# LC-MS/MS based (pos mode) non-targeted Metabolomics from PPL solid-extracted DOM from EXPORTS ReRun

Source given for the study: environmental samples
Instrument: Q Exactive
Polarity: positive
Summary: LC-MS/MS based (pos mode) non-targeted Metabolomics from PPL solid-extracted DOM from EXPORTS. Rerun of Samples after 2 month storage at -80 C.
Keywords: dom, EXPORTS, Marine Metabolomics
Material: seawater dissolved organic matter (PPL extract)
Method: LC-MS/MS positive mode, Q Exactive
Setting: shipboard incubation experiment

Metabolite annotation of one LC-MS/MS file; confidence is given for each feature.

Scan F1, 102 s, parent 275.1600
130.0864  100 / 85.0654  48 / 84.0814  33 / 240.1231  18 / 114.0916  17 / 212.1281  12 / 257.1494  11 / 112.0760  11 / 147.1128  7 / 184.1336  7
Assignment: Composition C12H23N2O5+; not identified further. Confidence 1.00.
Annotated peaks: 84.0814 C5H10N+ | 85.0654 C5H9O+ | 112.0760 C6H10NO+ | 114.0916 C6H12NO+ | 130.0864 C6H12NO2+ | 147.1128 C6H15N2O2+ | 184.1336 C10H18NO2+ (loss of C2H5NO3) | 212.1281 C11H18NO3+ (loss of CH5NO2) | 240.1231 C12H18NO4+ (loss of H2O + NH3)

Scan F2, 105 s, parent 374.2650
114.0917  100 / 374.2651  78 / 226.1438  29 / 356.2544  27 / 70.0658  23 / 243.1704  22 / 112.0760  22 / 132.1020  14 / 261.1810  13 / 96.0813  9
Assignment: C18H36N3O5+; most likely C18H35N3O5 as [M+H]+. No structure assigned. Confidence 0.98.
Annotated peaks: 70.0658 C4H8N+ | 96.0813 C6H10N+ | 112.0760 C6H10NO+ | 114.0917 C6H12NO+ | 132.1020 C6H14NO2+ | 226.1438 C12H20NO3+ | 243.1704 C12H23N2O3+ | 261.1810 C12H25N2O4+ | 374.2651 precursor

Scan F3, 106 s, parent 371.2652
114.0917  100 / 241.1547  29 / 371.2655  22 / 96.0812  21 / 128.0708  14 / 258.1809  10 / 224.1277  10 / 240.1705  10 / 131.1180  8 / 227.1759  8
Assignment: C18H35N4O4+; most likely C18H34N4O4 as [M+H]+. No structure assigned. Confidence 0.93.
Structure candidates for C18H34N4O4 [M+H]+, most likely first: NC(=O)CCCCCNC(=O)CCCCC(=O)NCCCCCC(N)=O (in silico) 0.07 | NC(=O)CCCCCNC(=O)CCCCCNC(=O)CCCCC(N)=O (in silico) 0.04 | not listed 0.89
Annotated peaks: 96.0812 C6H10N+ | 114.0917 C6H12NO+ | 128.0708 C6H10NO2+ | 131.1180 C6H15N2O+ | 227.1759 C12H23N2O2+ | 240.1705 C12H22N3O2+ | 241.1547 C12H21N2O3+ | 371.2655 precursor

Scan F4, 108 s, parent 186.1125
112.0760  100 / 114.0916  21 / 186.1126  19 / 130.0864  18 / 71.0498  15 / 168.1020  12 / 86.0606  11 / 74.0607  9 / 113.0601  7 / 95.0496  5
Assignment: Composition C9H16NO3+; not identified further. Confidence 0.99.
Annotated peaks: 71.0498 C4H7O+ | 74.0607 C3H8NO+ | 86.0606 C4H8NO+ | 95.0496 C6H7O+ (loss of C3H9NO2) | 112.0760 C6H10NO+ (loss of C3H6O2) | 113.0601 C6H9O2+ (loss of C3H7NO) | 114.0916 C6H12NO+ (loss of C3H4O2) | 130.0864 C6H12NO2+ (loss of C3H4O) | 168.1020 C9H14NO2+ (loss of H2O) | 186.1126 precursor

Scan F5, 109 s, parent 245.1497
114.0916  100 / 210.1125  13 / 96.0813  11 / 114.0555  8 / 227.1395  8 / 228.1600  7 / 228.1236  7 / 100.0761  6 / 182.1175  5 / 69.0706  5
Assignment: Composition C11H21N2O4+; not identified further. Confidence 1.00.
Annotated peaks: 69.0706 C5H9+ | 96.0813 C6H10N+ | 100.0761 C5H10NO+ | 114.0555 C5H8NO2+ | 114.0916 C6H12NO+ | 182.1175 C10H16NO2+ (loss of CH5NO2) | 210.1125 C11H16NO3+ (loss of H2O + NH3) | 227.1395 C11H19N2O3+ (loss of H2O) | 228.1236 C11H18NO4+ (loss of NH3)

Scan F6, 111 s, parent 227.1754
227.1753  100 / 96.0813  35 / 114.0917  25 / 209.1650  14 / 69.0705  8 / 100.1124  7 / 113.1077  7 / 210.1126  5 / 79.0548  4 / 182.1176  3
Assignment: Composition C12H23N2O2+; not identified further. Confidence 0.99.
Annotated peaks: 69.0705 C5H9+ | 79.0548 C6H7+ | 96.0813 C6H10N+ | 100.1124 C6H14N+ | 113.1077 C6H13N2+ | 114.0917 C6H12NO+ | 182.1176 C10H16NO2+ (loss of C2H7N) | 209.1650 C12H21N2O+ (loss of H2O) | 227.1753 precursor

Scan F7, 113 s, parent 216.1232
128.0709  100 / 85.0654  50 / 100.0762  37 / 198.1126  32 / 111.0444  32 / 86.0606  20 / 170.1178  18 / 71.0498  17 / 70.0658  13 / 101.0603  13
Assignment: C10H18NO4+; most likely C10H17NO4 as [M+H]+. No structure assigned. Confidence 0.91.
Annotated peaks: 70.0658 C4H8N+ | 71.0498 C4H7O+ | 85.0654 C5H9O+ | 86.0606 C4H8NO+ | 100.0762 C5H10NO+ | 101.0603 C5H9O2+ | 111.0444 C6H7O2+ | 128.0709 C6H10NO2+ (loss of C4H8O2) | 170.1178 C9H16NO2+ (loss of CH2O2) | 198.1126 C10H16NO3+ (loss of H2O)

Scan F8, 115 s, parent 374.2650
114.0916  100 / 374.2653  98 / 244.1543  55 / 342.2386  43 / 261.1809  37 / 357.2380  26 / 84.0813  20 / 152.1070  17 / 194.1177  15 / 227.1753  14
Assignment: C18H36N3O5+; most likely C18H35N3O5 as [M+H]+. No structure assigned. Confidence 0.94.
Annotated peaks: 84.0813 C5H10N+ | 114.0916 C6H12NO+ | 152.1070 C9H14NO+ | 194.1177 C11H16NO2+ | 227.1753 C12H23N2O2+ | 244.1543 C12H22NO4+ | 261.1809 C12H25N2O4+ | 374.2653 precursor

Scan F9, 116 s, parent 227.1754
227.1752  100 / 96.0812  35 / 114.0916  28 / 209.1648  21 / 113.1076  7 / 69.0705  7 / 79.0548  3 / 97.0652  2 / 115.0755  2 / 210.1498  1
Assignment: Composition C12H23N2O2+; not identified further. Confidence 0.99.
Annotated peaks: 69.0705 C5H9+ | 79.0548 C6H7+ | 96.0812 C6H10N+ | 97.0652 C6H9O+ | 113.1076 C6H13N2+ | 114.0916 C6H12NO+ | 115.0755 C6H11O2+ | 209.1648 C12H21N2O+ (loss of H2O) | 227.1752 precursor

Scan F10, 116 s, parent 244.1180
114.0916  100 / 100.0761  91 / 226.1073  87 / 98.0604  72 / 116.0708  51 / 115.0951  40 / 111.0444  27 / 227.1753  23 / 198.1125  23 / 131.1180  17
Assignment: Composition C11H18NO5+; not identified further. Confidence 1.00.
Annotated peaks: 98.0604 C5H8NO+ | 100.0761 C5H10NO+ | 111.0444 C6H7O2+ | 114.0916 C6H12NO+ | 116.0708 C5H10NO2+ | 198.1125 C10H16NO3+ (loss of CH2O2) | 226.1073 C11H16NO4+ (loss of H2O)

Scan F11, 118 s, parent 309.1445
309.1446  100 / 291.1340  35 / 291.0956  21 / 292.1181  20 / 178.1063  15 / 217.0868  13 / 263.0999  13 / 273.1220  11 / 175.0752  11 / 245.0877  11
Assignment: Composition C15H21N2O5+; not identified further. Confidence 0.94.
Annotated peaks: 175.0752 C11H11O2+ | 217.0868 C13H13O3+ (loss of C2H8N2O2) | 291.1340 C15H19N2O4+ (loss of H2O) | 292.1181 C15H18NO5+ (loss of NH3) | 309.1446 precursor

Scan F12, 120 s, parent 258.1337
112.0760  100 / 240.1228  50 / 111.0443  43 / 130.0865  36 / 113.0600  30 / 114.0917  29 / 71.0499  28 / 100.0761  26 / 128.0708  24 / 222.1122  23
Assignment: Composition C12H20NO5+; not identified further. Confidence 1.00.
Annotated peaks: 71.0499 C4H7O+ | 100.0761 C5H10NO+ | 111.0443 C6H7O2+ | 112.0760 C6H10NO+ | 113.0600 C6H9O2+ | 114.0917 C6H12NO+ | 128.0708 C6H10NO2+ | 130.0865 C6H12NO2+ | 222.1122 C12H16NO3+ (loss of 2 H2O) | 240.1228 C12H18NO4+ (loss of H2O)

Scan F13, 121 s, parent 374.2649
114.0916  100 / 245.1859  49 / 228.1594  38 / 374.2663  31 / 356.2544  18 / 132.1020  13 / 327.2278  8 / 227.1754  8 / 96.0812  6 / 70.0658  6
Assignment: C18H36N3O5+; most likely C18H35N3O5 as [M+H]+. No structure assigned. Confidence 0.99.
Annotated peaks: 70.0658 C4H8N+ | 96.0812 C6H10N+ | 114.0916 C6H12NO+ | 132.1020 C6H14NO2+ | 227.1754 C12H23N2O2+ | 228.1594 C12H22NO3+ | 245.1859 C12H25N2O3+ | 374.2663 precursor

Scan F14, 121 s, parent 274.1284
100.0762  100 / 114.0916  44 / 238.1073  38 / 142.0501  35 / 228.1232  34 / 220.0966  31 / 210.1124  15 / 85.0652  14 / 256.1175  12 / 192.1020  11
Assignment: C12H20NO6+; most likely C12H19NO6 as [M+H]+. No structure assigned. Confidence 0.86.
Annotated peaks: 85.0652 C5H9O+ | 100.0762 C5H10NO+ | 114.0916 C6H12NO+ | 142.0501 C6H8NO3+ | 192.1020 C11H14NO2+ (loss of CH6O4) | 210.1124 C11H16NO3+ (loss of CH2O2 + H2O) | 220.0966 C12H14NO3+ (loss of 3 H2O) | 228.1232 C11H18NO4+ (loss of CH2O2) | 238.1073 C12H16NO4+ (loss of 2 H2O)

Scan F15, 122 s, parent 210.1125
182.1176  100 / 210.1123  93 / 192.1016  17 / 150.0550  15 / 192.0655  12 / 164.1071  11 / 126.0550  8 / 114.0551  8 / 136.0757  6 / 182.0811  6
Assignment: Composition C11H16NO3+; not identified further. Possibly formed in the source. Confidence 1.00.
Annotated peaks: 114.0551 C5H8NO2+ (loss of C6H8O) | 126.0550 C6H8NO2+ (loss of C5H8O) | 136.0757 C8H10NO+ (loss of C3H6O2) | 150.0550 C8H8NO2+ (loss of C3H8O) | 164.1071 C10H14NO+ (loss of CH2O2) | 182.0811 C9H12NO3+ (loss of C2H4) | 182.1176 C10H16NO2+ (loss of CO) | 192.1016 C11H14NO2+ (loss of H2O) | 210.1123 precursor

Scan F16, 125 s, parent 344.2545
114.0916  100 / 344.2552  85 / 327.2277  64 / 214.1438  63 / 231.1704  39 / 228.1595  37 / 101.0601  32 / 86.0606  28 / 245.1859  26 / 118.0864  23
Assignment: C17H34N3O4+; most likely C17H33N3O4 as [M+H]+. No structure assigned. Confidence 0.97.
Structure candidates for C17H33N3O4 [M+H]+, most likely first: NCCCCCC(=O)NCCCCCC(=O)NCCCCC(=O)O (in silico) 0.14 | CC(C)C(NC(=O)CCCCCNC(=O)CCCCCN)C(=O)O (in silico) 0.03 | not listed 0.83
Annotated peaks: 86.0606 C4H8NO+ | 101.0601 C5H9O2+ | 114.0916 C6H12NO+ | 118.0864 C5H12NO2+ | 214.1438 C11H20NO3+ | 228.1595 C12H22NO3+ | 231.1704 C11H23N2O3+ | 245.1859 C12H25N2O3+ (loss of C5H9NO) | 344.2552 precursor

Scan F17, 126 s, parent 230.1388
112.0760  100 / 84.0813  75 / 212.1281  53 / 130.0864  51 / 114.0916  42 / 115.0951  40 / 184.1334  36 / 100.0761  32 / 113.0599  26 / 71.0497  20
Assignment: Composition C11H20NO4+; not identified further. Confidence 1.00.
Annotated peaks: 71.0497 C4H7O+ | 84.0813 C5H10N+ | 100.0761 C5H10NO+ | 112.0760 C6H10NO+ | 113.0599 C6H9O2+ | 114.0916 C6H12NO+ | 130.0864 C6H12NO2+ | 184.1334 C10H18NO2+ (loss of CH2O2) | 212.1281 C11H18NO3+ (loss of H2O)

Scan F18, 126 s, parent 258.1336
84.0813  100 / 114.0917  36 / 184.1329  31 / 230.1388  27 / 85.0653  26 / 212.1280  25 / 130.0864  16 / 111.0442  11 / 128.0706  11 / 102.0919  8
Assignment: Composition C12H20NO5+; not identified further. Confidence 1.00.
Annotated peaks: 84.0813 C5H10N+ | 85.0653 C5H9O+ | 102.0919 C5H12NO+ | 111.0442 C6H7O2+ | 114.0917 C6H12NO+ | 128.0706 C6H10NO2+ | 130.0864 C6H12NO2+ | 184.1329 C10H18NO2+ (loss of C2H2O3) | 212.1280 C11H18NO3+ (loss of CH2O2) | 230.1388 C11H20NO4+ (loss of CO)

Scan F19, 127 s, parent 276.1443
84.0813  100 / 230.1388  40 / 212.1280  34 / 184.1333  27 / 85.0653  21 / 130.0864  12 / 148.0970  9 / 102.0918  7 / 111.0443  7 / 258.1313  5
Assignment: C12H22NO6+; most likely C12H21NO6 as [M+H]+. No structure assigned. Confidence 0.99.
Annotated peaks: 84.0813 C5H10N+ | 85.0653 C5H9O+ | 102.0918 C5H12NO+ | 111.0443 C6H7O2+ | 130.0864 C6H12NO2+ | 148.0970 C6H14NO3+ | 184.1333 C10H18NO2+ (loss of C2H4O4) | 212.1280 C11H18NO3+ (loss of CH2O2 + H2O) | 230.1388 C11H20NO4+ (loss of CH2O2)

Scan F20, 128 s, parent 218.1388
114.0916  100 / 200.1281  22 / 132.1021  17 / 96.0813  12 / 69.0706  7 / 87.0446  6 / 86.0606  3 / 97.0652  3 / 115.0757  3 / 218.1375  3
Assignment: Composition C10H20NO4+; not identified further. Confidence 1.00.
Annotated peaks: 69.0706 C5H9+ | 87.0446 C4H7O2+ | 96.0813 C6H10N+ | 114.0916 C6H12NO+ | 132.1021 C6H14NO2+ (loss of C4H6O2) | 200.1281 C10H18NO3+ (loss of H2O) | 218.1375 precursor

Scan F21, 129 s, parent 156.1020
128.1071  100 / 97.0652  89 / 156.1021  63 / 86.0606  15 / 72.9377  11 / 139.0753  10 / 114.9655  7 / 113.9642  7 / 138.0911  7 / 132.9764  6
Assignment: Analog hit: 5-aminolevulinic acid | NCC(=O)CCC(=O)O | [M+H-H2O]+ | delta +42.0470 | +C3H6. Ion formula C8H14NO2+. The scaffold is a hypothesis.
Annotated peaks: 86.0606 C4H8NO+ (loss of C4H6O) | 97.0652 C6H9O+ (loss of C2H5NO) | 128.1071 C7H14NO+ (loss of CO) | 138.0911 C8H12NO+ (loss of H2O) | 139.0753 C8H11O2+ (loss of NH3) | 156.1021 precursor

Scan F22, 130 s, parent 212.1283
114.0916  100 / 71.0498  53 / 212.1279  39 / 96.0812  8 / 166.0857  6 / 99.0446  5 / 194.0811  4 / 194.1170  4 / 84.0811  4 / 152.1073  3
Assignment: Composition C11H18NO3+; not identified further. Confidence 1.00.
Annotated peaks: 71.0498 C4H7O+ | 84.0811 C5H10N+ | 96.0812 C6H10N+ | 99.0446 C5H7O2+ | 114.0916 C6H12NO+ (loss of C5H6O2) | 212.1279 precursor

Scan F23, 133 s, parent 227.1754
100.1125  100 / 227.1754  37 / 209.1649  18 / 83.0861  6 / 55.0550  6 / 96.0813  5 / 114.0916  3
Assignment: Composition C12H23N2O2+; not identified further. Confidence 1.00.
Annotated peaks: 55.0550 C4H7+ | 83.0861 C6H11+ | 96.0813 C6H10N+ | 100.1125 C6H14N+ | 209.1649 C12H21N2O+ (loss of H2O) | 227.1754 precursor

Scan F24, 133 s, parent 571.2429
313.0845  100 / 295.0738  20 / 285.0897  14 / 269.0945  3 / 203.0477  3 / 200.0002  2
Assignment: Unassigned.

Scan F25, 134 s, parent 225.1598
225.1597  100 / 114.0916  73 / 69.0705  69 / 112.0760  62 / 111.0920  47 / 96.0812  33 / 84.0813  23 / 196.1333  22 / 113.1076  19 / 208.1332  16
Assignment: Composition C12H21N2O2+; not identified further. Confidence 0.98.
Annotated peaks: 69.0705 C5H9+ | 84.0813 C5H10N+ | 96.0812 C6H10N+ | 111.0920 C6H11N2+ | 112.0760 C6H10NO+ | 113.1076 C6H13N2+ | 114.0916 C6H12NO+ | 196.1333 C11H18NO2+ (loss of CH3N) | 208.1332 C12H18NO2+ (loss of NH3) | 225.1597 precursor

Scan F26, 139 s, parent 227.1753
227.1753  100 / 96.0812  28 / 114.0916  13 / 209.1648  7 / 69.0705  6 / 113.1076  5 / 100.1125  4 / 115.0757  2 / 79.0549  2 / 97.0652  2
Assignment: Composition C12H23N2O2+; not identified further. Confidence 0.99.
Annotated peaks: 69.0705 C5H9+ | 79.0549 C6H7+ | 96.0812 C6H10N+ | 97.0652 C6H9O+ | 100.1125 C6H14N+ | 113.1076 C6H13N2+ | 114.0916 C6H12NO+ | 115.0757 C6H11O2+ | 209.1648 C12H21N2O+ (loss of H2O) | 227.1753 precursor

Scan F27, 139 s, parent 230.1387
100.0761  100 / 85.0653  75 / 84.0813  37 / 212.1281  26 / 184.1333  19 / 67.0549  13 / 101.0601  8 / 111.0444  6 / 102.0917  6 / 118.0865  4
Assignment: Composition C11H20NO4+; not identified further. Confidence 1.00.
Annotated peaks: 67.0549 C5H7+ | 84.0813 C5H10N+ | 85.0653 C5H9O+ | 100.0761 C5H10NO+ | 101.0601 C5H9O2+ | 102.0917 C5H12NO+ | 111.0444 C6H7O2+ | 118.0865 C5H12NO2+ | 184.1333 C10H18NO2+ (loss of CH2O2) | 212.1281 C11H18NO3+ (loss of H2O)

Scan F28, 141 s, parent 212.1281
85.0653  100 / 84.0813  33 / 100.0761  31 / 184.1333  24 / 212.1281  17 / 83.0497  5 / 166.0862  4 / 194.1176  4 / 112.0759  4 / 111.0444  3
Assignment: Composition C11H18NO3+; not identified further. Confidence 1.00.
Annotated peaks: 83.0497 C5H7O+ | 84.0813 C5H10N+ | 85.0653 C5H9O+ | 100.0761 C5H10NO+ | 166.0862 C9H12NO2+ (loss of C2H6O) | 184.1333 C10H18NO2+ (loss of CO) | 194.1176 C11H16NO2+ (loss of H2O) | 212.1281 precursor

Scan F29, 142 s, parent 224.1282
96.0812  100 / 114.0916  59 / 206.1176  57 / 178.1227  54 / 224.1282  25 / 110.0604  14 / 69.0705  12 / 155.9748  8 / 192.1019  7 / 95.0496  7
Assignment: Composition C12H18NO3+; not identified further. Confidence 1.00.
Annotated peaks: 69.0705 C5H9+ | 95.0496 C6H7O+ | 96.0812 C6H10N+ | 110.0604 C6H8NO+ | 114.0916 C6H12NO+ | 178.1227 C11H16NO+ (loss of CH2O2) | 192.1019 C11H14NO2+ (loss of CH4O) | 206.1176 C12H16NO2+ (loss of H2O) | 224.1282 precursor

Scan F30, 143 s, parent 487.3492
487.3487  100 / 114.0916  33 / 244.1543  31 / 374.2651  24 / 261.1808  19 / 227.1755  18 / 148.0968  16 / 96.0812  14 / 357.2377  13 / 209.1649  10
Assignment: C24H47N4O6+; most likely C24H46N4O6 as [M+H]+. No structure assigned. Confidence 0.98.
Structure candidates for C24H46N4O6 [M+H]+, most likely first: NCCCCCC(=O)NCCCCCC(=O)NCCCCCC(=O)NCCCCC(O)C(=O)O (in silico) 0.15 | not listed 0.85
Annotated peaks: 96.0812 C6H10N+ | 114.0916 C6H12NO+ | 148.0968 C6H14NO3+ | 209.1649 C12H21N2O+ | 227.1755 C12H23N2O2+ | 244.1543 C12H22NO4+ | 261.1808 C12H25N2O4+ | 374.2651 C18H36N3O5+ | 487.3487 precursor
